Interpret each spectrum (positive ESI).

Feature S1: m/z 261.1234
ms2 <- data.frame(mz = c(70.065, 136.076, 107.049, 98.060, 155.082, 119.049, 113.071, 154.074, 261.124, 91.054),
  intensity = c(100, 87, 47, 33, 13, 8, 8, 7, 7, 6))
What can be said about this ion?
C14H16N2O3, seen as [M+H]+. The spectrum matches cyclo(tyrosyl-prolyl), O=C1C(Cc2ccc(O)cc2)N=C(O)C2CCCN12 (MSI level 2). Class: Organic acids and derivatives / Carboxylic acids and derivatives. Retention time: 2.8 min.
Fragment ions: 261.124: precursor; 155.082: C7H11N2O2+ (piece *C1N=C(O)C2CCCN2C1=O); 136.076: C8H10NO+ tyrosine immonium; 119.049: C8H7O+; 113.071: C5H9N2O+; 107.049: C7H7O+ hydroxybenzyl; 98.060: C5H8NO+; 70.065: C4H8N+ pyrrolinium (proline/pyrrolidine immonium)

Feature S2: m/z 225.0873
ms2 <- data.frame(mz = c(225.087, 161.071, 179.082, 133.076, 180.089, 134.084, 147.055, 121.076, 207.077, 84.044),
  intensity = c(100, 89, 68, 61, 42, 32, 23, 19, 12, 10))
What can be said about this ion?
Ion C10H13N2O4+, likely [M+H]+ of C10H12N2O4; structure open. Retention time: 2.8 min.
Structure candidates for C10H12N2O4 [M+H]+, most likely first: 3-[5-(2-carboxyethyl)pyrazin-2-yl]propanoic acid, O=C(O)CCc1cnc(CCC(=O)O)cn1: 0.41; not listed: 0.59
Fragment ions: 225.087: precursor; 207.077: C10H11N2O3+ (H2O lost); 180.089: C9H12N2O2+•; 179.082: C9H11N2O2+ (CH2O2 lost); 161.071: C9H9N2O+ (CH2O2 + H2O lost); 147.055: C8H7N2O+ (C2H6O3 lost); 134.084: C8H10N2+•; 133.076: C8H9N2+ (C2H4O4 lost); 121.076: C7H9N2+; 84.044: C4H6NO+

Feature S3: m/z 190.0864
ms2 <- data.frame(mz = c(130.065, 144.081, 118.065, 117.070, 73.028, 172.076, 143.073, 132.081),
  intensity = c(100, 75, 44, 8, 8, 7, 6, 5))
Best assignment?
Level 3: related to the [M+H]+ ion of Indolelactic acid, O=C(O)C(O)Cc1c[nH]c2ccccc12, with -O (-15.9949 Da). (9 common, 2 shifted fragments) That gives C11H11NO2 ([M+H]+). Likely change: one oxygen fewer (a deoxy form). The link is tentative. Retention time: 2.8 min.
Fragment ions: 172.076: C11H10NO+ (H2O lost); 144.081: C10H10N+ (CH2O2 lost); 132.081: C9H10N+ (C2H2O2 lost); 130.065: C9H8N+ (C2H4O2 lost); 118.065: C8H8N+ (C3H4O2 lost); 117.070: C9H9+ (C2H3NO2 lost)

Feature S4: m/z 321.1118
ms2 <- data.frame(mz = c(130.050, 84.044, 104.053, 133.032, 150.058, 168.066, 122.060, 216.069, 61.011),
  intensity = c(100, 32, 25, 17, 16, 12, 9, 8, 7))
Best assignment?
Ion C12H21N2O6S+, likely [M+H]+ of C12H20N2O6S; structure open. Class: Carboxylic acids and derivatives. Retention time: 2.8 min.
Structure candidates for C12H20N2O6S [M+H]+, most likely first: CSCCC(NC(=O)CCC(NC(C)=O)C(=O)O)C(=O)O (in silico): 0.22; not listed: 0.78
Fragment ions: 216.069: C9H14NO3S+; 168.066: C8H10NO3+; 150.058: C5H12NO2S+; 133.032: C5H9O2S+; 130.050: C5H8NO3+; 122.060: C7H8NO+; 104.053: C4H10NS+; 84.044: C4H6NO+; 61.011: C2H5S+

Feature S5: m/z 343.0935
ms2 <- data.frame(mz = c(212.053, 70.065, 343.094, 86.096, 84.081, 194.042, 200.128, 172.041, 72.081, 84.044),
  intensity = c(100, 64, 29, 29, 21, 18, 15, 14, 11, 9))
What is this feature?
Ion C12H20N2NaO6S+, likely [M+Na]+ of C12H20N2O6S; structure open. Class: Carboxylic acids and derivatives. Retention time: 2.8 min.
Structure candidates for C12H20N2O6S [M+Na]+, most likely first: CSCCC(NC(=O)CCC(NC(C)=O)C(=O)O)C(=O)O (in silico): 0.20; CSCCC(NC(=O)C(CCC(=O)O)NC(C)=O)C(=O)O (in silico): 0.03; not listed: 0.77
Fragment ions: 343.094: precursor; 212.053: C7H11NNaO5+; 200.128: C10H18NO3+; 194.042: C7H9NNaO4+; 172.041: C5H11NNaO2S+; 86.096: C5H12N+; 84.081: C5H10N+; 84.044: C4H6NO+; 72.081: C4H10N+; 70.065: C4H8N+

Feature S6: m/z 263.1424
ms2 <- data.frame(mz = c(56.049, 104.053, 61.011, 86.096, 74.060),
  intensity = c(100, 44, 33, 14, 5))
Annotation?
Ion C11H23N2O3S+, likely [M+H]+ of C11H22N2O3S; structure open. Class: Carboxylic acids and derivatives. Retention time: 2.9 min.
Structure candidates for C11H22N2O3S [M+H]+, most likely first: methionylisoleucine, CCC(C)C(NC(=O)C(N)CCSC)C(=O)O: 0.42; Met-Leu, CSCCC(N)C(=O)NC(CC(C)C)C(=O)O: 0.17; not listed: 0.41
Fragment ions: 104.053: C4H10NS+; 86.096: C5H12N+; 74.060: C3H8NO+; 61.011: C2H5S+; 56.049: C3H6N+

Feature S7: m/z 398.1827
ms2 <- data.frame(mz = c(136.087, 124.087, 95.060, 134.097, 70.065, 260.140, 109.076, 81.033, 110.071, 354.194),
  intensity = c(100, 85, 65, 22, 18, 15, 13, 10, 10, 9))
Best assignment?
Composition C20H24N5O4+; not identified further. Retention time: 2.9 min.
Fragment ions: 354.194: C19H24N5O2+ (CO2 lost); 260.140: C14H18N3O2+; 136.087: C7H10N3+; 134.097: C9H12N+; 124.087: C6H10N3+; 110.071: C5H8N3+; 109.076: C6H9N2+; 95.060: C5H7N2+; 81.033: C5H5O+; 70.065: C4H8N+

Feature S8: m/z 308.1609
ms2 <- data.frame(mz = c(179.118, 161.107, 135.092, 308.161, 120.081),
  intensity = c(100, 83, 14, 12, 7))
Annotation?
Ion formula probably C15H22N3O4+. Retention time: 2.9 min.
Fragment ions: 308.161: precursor; 179.118: C10H15N2O+; 161.107: C10H13N2+; 135.092: C8H11N2+; 120.081: C8H10N+

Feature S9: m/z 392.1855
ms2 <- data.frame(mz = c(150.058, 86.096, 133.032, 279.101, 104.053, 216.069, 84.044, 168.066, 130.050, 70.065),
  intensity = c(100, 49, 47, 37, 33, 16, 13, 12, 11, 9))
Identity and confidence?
Ion C16H30N3O6S+, likely [M+H]+ of C16H29N3O6S; structure open. Class: Carboxylic acids and derivatives. Retention time: 3.0 min.
Structure candidates for C16H29N3O6S [M+H]+, most likely first: CCC(C)C(N)C(=O)NC(CCC(=O)NC(CCSC)C(=O)O)C(=O)O (in silico): 0.08; CSCCC(NC(=O)CCC(NC(=O)C(N)CC(C)C)C(=O)O)C(=O)O (in silico): 0.06; not listed: 0.86
Fragment ions: 279.101: C10H19N2O5S+; 216.069: C9H14NO3S+; 168.066: C8H10NO3+; 150.058: C5H12NO2S+; 133.032: C5H9O2S+; 130.050: C5H8NO3+; 104.053: C4H10NS+; 86.096: C5H12N+; 84.044: C4H6NO+; 70.065: C4H8N+

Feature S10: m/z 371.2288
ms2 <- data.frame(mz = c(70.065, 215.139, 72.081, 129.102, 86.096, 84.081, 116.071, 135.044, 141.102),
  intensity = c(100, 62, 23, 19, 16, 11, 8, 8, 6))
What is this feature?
Ion C17H31N4O5+, likely [M+H]+ of C17H30N4O5; structure open. Class: Polypeptides. Retention time: 3.0 min.
Structure candidates for C17H30N4O5 [M+H]+, most likely first: CC(C)C(NC(=O)C1CCCN1C(=O)C(NC(=O)CN)C(C)C)C(=O)O (in silico): 0.21; not listed: 0.79
Fragment ions: 215.139: C10H19N2O3+; 141.102: C7H13N2O+; 135.044: C8H7O2+; 129.102: C6H13N2O+; 116.071: C5H10NO2+; 86.096: C5H12N+; 84.081: C5H10N+; 72.081: C4H10N+; 70.065: C4H8N+

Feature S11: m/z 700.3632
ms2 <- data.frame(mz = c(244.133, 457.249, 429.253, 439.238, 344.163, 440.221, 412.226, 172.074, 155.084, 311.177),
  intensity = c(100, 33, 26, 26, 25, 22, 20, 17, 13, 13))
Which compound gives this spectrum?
No annotation. Retention time: 3.0 min.

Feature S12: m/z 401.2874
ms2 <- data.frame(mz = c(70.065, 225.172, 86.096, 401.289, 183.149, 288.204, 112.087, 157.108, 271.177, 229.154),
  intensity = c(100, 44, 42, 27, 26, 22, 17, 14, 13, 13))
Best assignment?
Ion C18H37N6O4+, likely [M+H]+ of C18H36N6O4; structure open. Class: Polypeptides. Retention time: 3.0 min.
Structure candidates for C18H36N6O4 [M+H]+, most likely first: Arg-Ile-Ile, CCC(C)C(NC(=O)C(NC(=O)C(N)CCCN=C(N)N)C(C)CC)C(=O)O: 0.08; Arg-Ile-Leu, CCC(C)C(NC(=O)C(N)CCCN=C(N)N)C(=O)NC(CC(C)C)C(=O)O: 0.04; Arg-Leu-Ile, CCC(C)C(NC(=O)C(CC(C)C)NC(=O)C(N)CCCN=C(N)N)C(=O)O: 0.04; not listed: 0.84
Fragment ions: 401.289: precursor; 271.177: C12H23N4O3+; 229.154: C11H21N2O3+; 225.172: C11H21N4O+; 183.149: C10H19N2O+; 157.108: C6H13N4O+; 112.087: C5H10N3+; 86.096: C5H12N+; 70.065: C4H8N+

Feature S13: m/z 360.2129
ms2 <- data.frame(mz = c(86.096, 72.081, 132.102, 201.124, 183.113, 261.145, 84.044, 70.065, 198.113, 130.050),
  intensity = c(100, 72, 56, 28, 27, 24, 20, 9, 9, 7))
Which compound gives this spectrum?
Ion C16H30N3O6+, likely [M+H]+ of C16H29N3O6; structure open. Class: Carboxylic acids and derivatives. Retention time: 3.1 min.
Fragment ions: 261.145: C11H21N2O5+ (C5H9NO lost); 201.124: C9H17N2O3+; 198.113: C10H16NO3+; 183.113: C9H15N2O2+; 132.102: C6H14NO2+; 130.050: C5H8NO3+; 86.096: C5H12N+; 84.044: C4H6NO+; 72.081: C4H10N+; 70.065: C4H8N+

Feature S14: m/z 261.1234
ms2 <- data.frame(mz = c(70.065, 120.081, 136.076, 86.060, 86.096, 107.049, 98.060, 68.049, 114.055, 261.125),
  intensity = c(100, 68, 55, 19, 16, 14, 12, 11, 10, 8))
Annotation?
Ion C14H17N2O3+, likely [M+H]+ of C14H16N2O3; structure open. Class: Carboxylic acids and derivatives. Retention time: 3.1 min.
Structure candidates for C14H16N2O3 [M+H]+, most likely first: cyclo(Phe-4-Hyp), O=C1C(Cc2ccccc2)N=C(O)C2CC(O)CN12: 0.30; cyclo(tyrosyl-prolyl), O=C1NC(Cc2ccc(O)cc2)C(=O)N2CCCC12: 0.27; cyclo(-L-Phe-D-6-Hyp), O=C1C(Cc2ccccc2)N=C(O)C2(O)CCCN12: 0.09; O=C1NC(Cc2ccccc2)C(=O)N2CCC(O)C12: 0.03; not listed: 0.31
Fragment ions: 261.125: precursor; 136.076: C8H10NO+; 120.081: C8H10N+; 114.055: C5H8NO2+; 107.049: C7H7O+; 98.060: C5H8NO+; 86.096: C5H12N+; 86.060: C4H8NO+; 70.065: C4H8N+; 68.049: C4H6N+

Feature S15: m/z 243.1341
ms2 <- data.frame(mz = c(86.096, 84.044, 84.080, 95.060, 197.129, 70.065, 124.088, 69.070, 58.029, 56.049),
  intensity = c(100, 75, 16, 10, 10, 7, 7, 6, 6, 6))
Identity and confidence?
Ion C11H19N2O4+, likely [M+H]+ of C11H18N2O4; structure open. Class: Carboxylic acids and derivatives. Retention time: 3.1 min.
Fragment ions: 197.129: C10H17N2O2+ (CH2O2 lost); 95.060: C5H7N2+; 86.096: C5H12N+; 84.080: C5H10N+; 84.044: C4H6NO+; 70.065: C4H8N+; 69.070: C5H9+; 58.029: C2H4NO+; 56.049: C3H6N+

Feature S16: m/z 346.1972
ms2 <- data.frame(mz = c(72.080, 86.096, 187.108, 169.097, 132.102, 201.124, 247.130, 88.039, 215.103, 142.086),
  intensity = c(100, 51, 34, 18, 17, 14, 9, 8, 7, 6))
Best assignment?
Ion C15H28N3O6+, likely [M+H]+ of C15H27N3O6; structure open. Class: Polypeptides. Retention time: 3.2 min.
Structure candidates for C15H27N3O6 [M+H]+, most likely first: Val-Asp-Ile, CCC(C)C(NC(=O)C(CC(=O)O)NC(=O)C(N)C(C)C)C(=O)O: 0.09; Val-Asp-Leu, CC(C)CC(NC(=O)C(CC(=O)O)NC(=O)C(N)C(C)C)C(=O)O: 0.07; not listed: 0.84
Fragment ions: 247.130: C10H19N2O5+ (C5H9NO lost); 215.103: C9H15N2O4+; 201.124: C9H17N2O3+; 187.108: C8H15N2O3+; 169.097: C8H13N2O2+; 142.086: C7H12NO2+; 132.102: C6H14NO2+; 88.039: C3H6NO2+; 86.096: C5H12N+; 72.080: C4H10N+

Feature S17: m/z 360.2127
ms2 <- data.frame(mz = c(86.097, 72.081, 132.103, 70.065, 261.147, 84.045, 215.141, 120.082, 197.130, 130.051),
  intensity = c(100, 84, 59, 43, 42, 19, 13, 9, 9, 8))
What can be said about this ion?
Ion C16H30N3O6+, likely [M+H]+ of C16H29N3O6; structure open. Class: Carboxylic acids and derivatives. Retention time: 3.2 min.
Fragment ions: 261.147: C14H19N3O2+•; 215.141: C13H17N3+•; 132.103: C6H14NO2+; 130.051: C5H8NO3+; 120.082: C8H10N+; 86.097: C5H12N+; 84.045: C4H6NO+; 72.081: C4H10N+; 70.065: C4H8N+

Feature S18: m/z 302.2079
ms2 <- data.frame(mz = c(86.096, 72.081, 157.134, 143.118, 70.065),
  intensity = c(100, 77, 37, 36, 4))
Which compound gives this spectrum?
Ion C14H28N3O4+, likely [M+H]+ of C14H27N3O4; structure open. Retention time: 3.3 min.
Structure candidates for C14H27N3O4 [M+H]+, most likely first: Ala-Val-Ile, CCC(C)C(NC(=O)C(NC(=O)C(C)N)C(C)C)C(=O)O: 0.17; Ala-Val-Leu, CC(C)CC(NC(=O)C(NC(=O)C(C)N)C(C)C)C(=O)O: 0.12; not listed: 0.71
Fragment ions: 157.134: C8H17N2O+; 143.118: C7H15N2O+; 86.096: C5H12N+; 72.081: C4H10N+; 70.065: C4H8N+

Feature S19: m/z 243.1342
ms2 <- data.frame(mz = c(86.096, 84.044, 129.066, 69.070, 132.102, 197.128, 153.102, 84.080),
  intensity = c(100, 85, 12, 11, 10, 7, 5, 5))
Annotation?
Composition C11H19N2O4+; not identified further. Class: Carboxylic acids and derivatives. Retention time: 3.4 min.
Fragment ions: 197.128: C10H17N2O2+ (CH2O2 lost); 153.102: C8H13N2O+ (C3H6O3 lost); 132.102: C6H14NO2+; 129.066: C5H9N2O2+; 86.096: C5H12N+; 84.080: C5H10N+; 84.044: C4H6NO+; 69.070: C5H9+

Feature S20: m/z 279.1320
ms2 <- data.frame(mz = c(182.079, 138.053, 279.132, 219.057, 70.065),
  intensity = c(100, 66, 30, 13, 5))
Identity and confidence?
Ion C12H20N2NaO4+, likely [M+Na]+ of C12H20N2O4; structure open. Class: Carboxylic acids and derivatives. Retention time: 3.4 min.
Structure candidates for C12H20N2O4 [M+Na]+, most likely first: CC(=O)NC(C(=O)N1CCCC1C(=O)O)C(C)C: 0.26; not listed: 0.74
Fragment ions: 279.132: precursor; 182.079: C7H13NNaO3+ (C5H7NO lost); 138.053: C5H9NNaO2+; 70.065: C4H8N+

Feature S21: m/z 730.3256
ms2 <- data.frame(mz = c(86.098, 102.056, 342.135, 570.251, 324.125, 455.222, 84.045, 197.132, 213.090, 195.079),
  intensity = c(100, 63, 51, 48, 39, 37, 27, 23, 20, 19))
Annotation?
Not annotated. Retention time: 3.4 min.

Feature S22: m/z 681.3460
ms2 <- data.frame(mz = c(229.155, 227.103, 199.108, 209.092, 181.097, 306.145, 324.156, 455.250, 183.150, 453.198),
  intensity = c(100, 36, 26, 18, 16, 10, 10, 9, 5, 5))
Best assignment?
Not annotated. Retention time: 3.4 min.

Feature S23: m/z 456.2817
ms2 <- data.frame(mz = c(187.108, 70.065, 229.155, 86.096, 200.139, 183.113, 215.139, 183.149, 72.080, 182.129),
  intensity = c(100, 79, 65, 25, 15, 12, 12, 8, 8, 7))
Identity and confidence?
Composition C21H38N5O6+; not identified further. Retention time: 3.5 min.
Fragment ions: 229.155: C11H21N2O3+; 215.139: C10H19N2O3+; 200.139: C9H18N3O2+; 187.108: C8H15N2O3+; 183.149: C10H19N2O+; 183.113: C9H15N2O2+; 182.129: C9H16N3O+; 86.096: C5H12N+; 72.080: C4H10N+; 70.065: C4H8N+

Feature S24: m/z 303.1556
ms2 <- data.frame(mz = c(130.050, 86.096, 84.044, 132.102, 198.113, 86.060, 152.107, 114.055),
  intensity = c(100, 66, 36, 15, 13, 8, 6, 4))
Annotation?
Ion C13H23N2O6+, likely [M+H]+ of C13H22N2O6; structure open. Class: Carboxylic acids and derivatives. Retention time: 3.6 min.
Structure candidates for C13H22N2O6 [M+H]+, most likely first: CC(=O)NC(CCC(=O)NC(CC(C)C)C(=O)O)C(=O)O (in silico): 0.19; not listed: 0.81
Fragment ions: 198.113: C10H16NO3+; 152.107: C9H14NO+; 132.102: C6H14NO2+; 130.050: C5H8NO3+; 114.055: C5H8NO2+; 86.096: C5H12N+; 86.060: C4H8NO+; 84.044: C4H6NO+

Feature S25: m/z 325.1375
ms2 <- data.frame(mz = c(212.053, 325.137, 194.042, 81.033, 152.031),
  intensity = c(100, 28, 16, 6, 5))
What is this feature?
Ion C13H22N2NaO6+, likely [M+Na]+ of C13H22N2O6; structure open. Class: Carboxylic acids and derivatives. Retention time: 3.6 min.
Fragment ions: 325.137: precursor; 212.053: C7H11NNaO5+; 194.042: C7H9NNaO4+; 152.031: C5H7NNaO3+; 81.033: C5H5O+

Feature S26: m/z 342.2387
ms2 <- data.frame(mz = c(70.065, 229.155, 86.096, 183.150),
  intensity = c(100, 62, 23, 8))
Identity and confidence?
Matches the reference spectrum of diprotin A. Formula C17H31N3O4, ion [M+H]+, structure CCC(C)C(N)C(=O)N1CCCC1C(=O)NC(C(=O)O)C(C)CC. Stereochemistry is not determined. Belongs to Carboxylic acids and derivatives. Retention time: 3.8 min.
Fragment ions: 229.155: C11H21N2O3+; 183.150: C10H19N2O+; 86.096: C5H12N+; 70.065: C4H8N+

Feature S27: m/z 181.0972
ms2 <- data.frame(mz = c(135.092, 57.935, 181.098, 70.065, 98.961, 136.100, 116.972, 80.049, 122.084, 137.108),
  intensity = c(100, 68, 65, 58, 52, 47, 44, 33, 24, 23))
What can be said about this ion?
Composition C9H13N2O2+; not identified further. Class: Diazines. Retention time: 3.8 min.
Fragment ions: 181.098: precursor; 137.108: C8H13N2+ (CO2 lost); 136.100: C8H12N2+•; 135.092: C8H11N2+ (CH2O2 lost); 122.084: C7H10N2+•; 80.049: C5H6N+; 70.065: C4H8N+

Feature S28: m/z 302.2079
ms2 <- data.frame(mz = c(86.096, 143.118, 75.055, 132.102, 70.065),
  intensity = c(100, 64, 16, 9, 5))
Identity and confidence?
Ion C14H28N3O4+, likely [M+H]+ of C14H27N3O4; structure open. Retention time: 3.9 min.
Structure candidates for C14H27N3O4 [M+H]+, most likely first: Gly-Ile-Ile, CCC(C)C(NC(=O)C(NC(=O)CN)C(C)CC)C(=O)O: 0.17; Gly-Leu-Ile, CCC(C)C(NC(=O)C(CC(C)C)NC(=O)CN)C(=O)O: 0.05; Gly-Ile-Leu, CCC(C)C(NC(=O)CN)C(=O)NC(CC(C)C)C(=O)O: 0.04; not listed: 0.74
Fragment ions: 143.118: C7H15N2O+; 132.102: C6H14NO2+; 86.096: C5H12N+; 75.055: C2H7N2O+; 70.065: C4H8N+

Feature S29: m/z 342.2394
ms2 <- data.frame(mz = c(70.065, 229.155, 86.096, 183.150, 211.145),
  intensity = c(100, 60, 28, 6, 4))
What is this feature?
Putatively diprotin A (C17H31N3O4, [M+H]+): CCC(C)C(N)C(=O)N1CCCC1C(=O)NC(C(=O)O)C(C)CC Isomers are not excluded. (Organic acids and derivatives / Carboxylic acids and derivatives). Retention time: 3.9 min.
Fragment ions: 229.155: C11H21N2O3+; 211.145: C11H19N2O2+; 183.150: C10H19N2O+; 86.096: C5H12N+; 70.065: C4H8N+

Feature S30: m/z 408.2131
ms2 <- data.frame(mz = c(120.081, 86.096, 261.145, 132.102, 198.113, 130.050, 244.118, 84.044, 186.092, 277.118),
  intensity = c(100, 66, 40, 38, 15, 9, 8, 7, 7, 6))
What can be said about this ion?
Ion C20H30N3O6+, likely [M+H]+ of C20H29N3O6; structure open. Class: Carboxylic acids and derivatives. Retention time: 3.9 min.
Structure candidates for C20H29N3O6 [M+H]+, most likely first: CC(C)CC(NC(=O)CCC(NC(=O)C(N)Cc1ccccc1)C(=O)O)C(=O)O (in silico): 0.16; not listed: 0.84
Fragment ions: 277.118: C14H17N2O4+; 261.145: C11H21N2O5+; 244.118: C11H18NO5+; 198.113: C10H16NO3+; 186.092: C12H12NO+; 132.102: C6H14NO2+; 130.050: C5H8NO3+; 120.081: C8H10N+; 86.096: C5H12N+; 84.044: C4H6NO+

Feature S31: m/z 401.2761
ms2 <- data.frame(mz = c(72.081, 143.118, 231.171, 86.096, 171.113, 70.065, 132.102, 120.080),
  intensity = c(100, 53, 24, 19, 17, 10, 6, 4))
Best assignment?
Ion C19H37N4O5+, likely [M+H]+ of C19H36N4O5; structure open. Retention time: 3.9 min.
Structure candidates for C19H36N4O5 [M+H]+, most likely first: CC(C)CC(NC(=O)C(NC(=O)C(C)NC(=O)C(N)C(C)C)C(C)C)C(=O)O (in silico): 0.14; CCC(C)C(NC(=O)C(NC(=O)C(C)NC(=O)C(N)C(C)C)C(C)C)C(=O)O: 0.11; not listed: 0.75
Fragment ions: 231.171: C11H23N2O3+; 171.113: C8H15N2O2+; 143.118: C7H15N2O+; 132.102: C6H14NO2+; 120.080: C8H10N+; 86.096: C5H12N+; 72.081: C4H10N+; 70.065: C4H8N+

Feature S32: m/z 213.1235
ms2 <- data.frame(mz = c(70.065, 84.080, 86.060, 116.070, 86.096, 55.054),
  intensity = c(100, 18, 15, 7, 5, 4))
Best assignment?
Composition C10H17N2O3+; not identified further. Class: Carboxylic acids and derivatives. May be an in-source fragment. Retention time: 3.9 min.
Fragment ions: 116.070: C5H10NO2+ (C5H7NO lost); 86.096: C5H12N+; 86.060: C4H8NO+; 84.080: C5H10N+; 70.065: C4H8N+; 55.054: C4H7+

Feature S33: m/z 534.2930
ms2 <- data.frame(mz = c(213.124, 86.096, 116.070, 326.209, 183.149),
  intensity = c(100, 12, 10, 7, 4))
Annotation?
Ion C26H40N5O7+, likely [M+H]+ of C26H39N5O7; structure open. Retention time: 4.0 min.
Fragment ions: 213.124: C10H17N2O3+; 183.149: C10H19N2O+; 116.070: C5H10NO2+; 86.096: C5H12N+

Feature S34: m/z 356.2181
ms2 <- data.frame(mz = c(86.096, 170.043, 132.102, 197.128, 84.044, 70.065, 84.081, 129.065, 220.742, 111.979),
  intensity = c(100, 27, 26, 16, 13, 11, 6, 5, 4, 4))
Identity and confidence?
Composition C17H30N3O5+; not identified further. Retention time: 4.0 min.
Fragment ions: 197.128: C10H17N2O2+; 132.102: C6H14NO2+; 129.065: C5H9N2O2+; 86.096: C5H12N+; 84.081: C5H10N+; 84.044: C4H6NO+; 70.065: C4H8N+

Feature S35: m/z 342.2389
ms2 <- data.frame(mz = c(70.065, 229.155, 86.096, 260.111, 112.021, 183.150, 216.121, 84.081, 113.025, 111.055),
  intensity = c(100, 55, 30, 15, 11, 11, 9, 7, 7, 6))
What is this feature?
Level 3: C17H31N3O4 | [M+H]+ | diprotin A or isomer | CCC(C)C(N)C(=O)N1CCCC1C(=O)NC(C(=O)O)C(C)CC. Belongs to Organic acids and derivatives / Carboxylic acids and derivatives. Retention time: 4.0 min.
Fragment ions: 229.155: C11H21N2O3+; 183.150: C10H19N2O+; 86.096: C5H12N+; 70.065: C4H8N+

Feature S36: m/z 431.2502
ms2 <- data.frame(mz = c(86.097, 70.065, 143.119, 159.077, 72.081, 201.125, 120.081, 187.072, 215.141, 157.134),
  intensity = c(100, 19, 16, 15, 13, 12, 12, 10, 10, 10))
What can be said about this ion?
Ion C19H35N4O7+, likely [M+H]+ of C19H34N4O7; structure open. Retention time: 4.0 min.
Fragment ions: 215.141: C13H17N3+•; 187.072: C7H11N2O4+; 157.134: C8H17N2O+; 120.081: C8H10N+; 86.097: C5H12N+; 72.081: C4H10N+; 70.065: C4H8N+

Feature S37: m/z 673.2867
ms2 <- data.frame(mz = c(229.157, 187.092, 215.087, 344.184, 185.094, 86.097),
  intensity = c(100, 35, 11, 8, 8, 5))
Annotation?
No annotation. Retention time: 4.0 min.

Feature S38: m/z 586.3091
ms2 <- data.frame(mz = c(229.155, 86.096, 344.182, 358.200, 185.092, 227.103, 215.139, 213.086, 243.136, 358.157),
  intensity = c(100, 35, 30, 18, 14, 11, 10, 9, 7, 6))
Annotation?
Ion C26H44N5O10+, likely [M+H]+ of C26H43N5O10; structure open. Class: Polypeptides. Retention time: 4.0 min.
Fragment ions: 358.157: C10H24N5O9+; 229.155: C11H21N2O3+; 227.103: C10H15N2O4+; 215.139: C10H19N2O3+; 185.092: C8H13N2O3+; 86.096: C5H12N+

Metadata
Sample origin: Amycolatopsis japonicum
Mass spectrometer: Orbitrap ID-X
Preparation in this study: Agar plate cultures sampled spatially; non-targeted LC-MS/MS on Orbitrap ID-X.
Setting: agar plate
Project: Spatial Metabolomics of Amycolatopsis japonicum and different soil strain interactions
